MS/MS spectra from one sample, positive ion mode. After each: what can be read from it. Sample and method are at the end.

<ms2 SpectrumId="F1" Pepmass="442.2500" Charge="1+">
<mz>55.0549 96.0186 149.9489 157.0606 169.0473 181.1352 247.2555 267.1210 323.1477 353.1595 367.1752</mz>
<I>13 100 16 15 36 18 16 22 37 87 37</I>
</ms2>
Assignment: No annotation. RT 4.5 min.

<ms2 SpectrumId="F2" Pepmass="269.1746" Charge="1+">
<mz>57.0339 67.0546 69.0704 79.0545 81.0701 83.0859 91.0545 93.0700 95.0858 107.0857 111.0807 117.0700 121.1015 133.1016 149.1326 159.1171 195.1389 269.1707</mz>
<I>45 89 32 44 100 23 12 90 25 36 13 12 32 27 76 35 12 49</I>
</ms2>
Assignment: Composition C15H25O4+; not identified further. Estimated probability 1.00. RT 4.5 min.
Annotated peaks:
  57.0339 C3H5O+
  67.0546 C5H7+
  69.0704 C5H9+
  79.0545 C6H7+
  81.0701 C6H9+
  83.0859 C6H11+
  91.0545 C7H7+
  93.0700 C7H9+
  95.0858 C7H11+
  107.0857 C8H11+
  111.0807 C7H11O+
  117.0700 C9H9+
  121.1015 C9H13+
  133.1016 C10H13+
  149.1326 C11H17+
  159.1171 C12H15+
  195.1389 C12H19O2+ (C3H6O2 lost)

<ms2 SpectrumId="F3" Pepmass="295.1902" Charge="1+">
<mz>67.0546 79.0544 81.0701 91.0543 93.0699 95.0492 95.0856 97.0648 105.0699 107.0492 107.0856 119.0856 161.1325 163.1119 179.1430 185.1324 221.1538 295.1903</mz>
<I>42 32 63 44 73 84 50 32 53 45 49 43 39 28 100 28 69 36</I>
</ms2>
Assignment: Composition C17H27O4+; not identified further. Estimated probability 0.98. RT 4.5 min.
Annotated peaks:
  67.0546 C5H7+
  79.0544 C6H7+
  81.0701 C6H9+
  91.0543 C7H7+
  93.0699 C7H9+
  95.0492 C6H7O+
  95.0856 C7H11+
  97.0648 C6H9O+
  105.0699 C8H9+
  107.0492 C7H7O+
  107.0856 C8H11+
  119.0856 C9H11+
  161.1325 C12H17+
  163.1119 C11H15O+
  179.1430 C12H19O+
  185.1324 C14H17+
  221.1538 C14H21O2+ (C3H6O2 lost)
  295.1903 C17H27O4+ precursor

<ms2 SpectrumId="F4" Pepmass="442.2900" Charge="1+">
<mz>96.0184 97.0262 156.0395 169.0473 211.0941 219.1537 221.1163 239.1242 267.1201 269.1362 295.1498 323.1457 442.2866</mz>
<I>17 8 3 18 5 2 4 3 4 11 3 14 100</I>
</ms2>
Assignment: Unknown. RT 4.6 min.

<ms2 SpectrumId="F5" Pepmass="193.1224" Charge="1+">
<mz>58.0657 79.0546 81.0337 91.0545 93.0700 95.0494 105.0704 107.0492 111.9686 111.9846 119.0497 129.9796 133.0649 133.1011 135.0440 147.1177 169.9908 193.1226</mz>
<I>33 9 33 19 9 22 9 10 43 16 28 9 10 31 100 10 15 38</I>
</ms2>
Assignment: Composition C12H17O2+; not identified further. Estimated probability 0.98. RT 4.6 min.
Annotated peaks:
  79.0546 C6H7+
  81.0337 C5H5O+
  91.0545 C7H7+
  93.0700 C7H9+
  95.0494 C6H7O+ (C6H10O lost)
  105.0704 C8H9+ (C4H8O2 lost)
  107.0492 C7H7O+ (C5H10O lost)
  119.0497 C8H7O+ (C4H10O lost)
  133.0649 C9H9O+ (C3H8O lost)
  133.1011 C10H13+ (C2H4O2 lost)
  135.0440 C8H7O2+ (C4H10 lost)
  147.1177 C11H15+ (CH2O2 lost)
  193.1226 C12H17O2+ precursor
Chance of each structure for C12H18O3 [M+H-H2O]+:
  46% 2-furan-octanoic acid, O=C(O)CCCCCCCc1ccco1
  5% Jasmonic acid, CCC=CCC1C(=O)CCC1CC(=O)O
  49% none of these

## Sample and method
Species: Mus musculus
Instrument: Q Exactive
Run details: material: ovary; method: C18 reverse phase, positive ESI, Q Exactive; sex: female; extract: methanol-water (1:1)
Dataset: ABX 3D Mouse Plates 17-21
Accession: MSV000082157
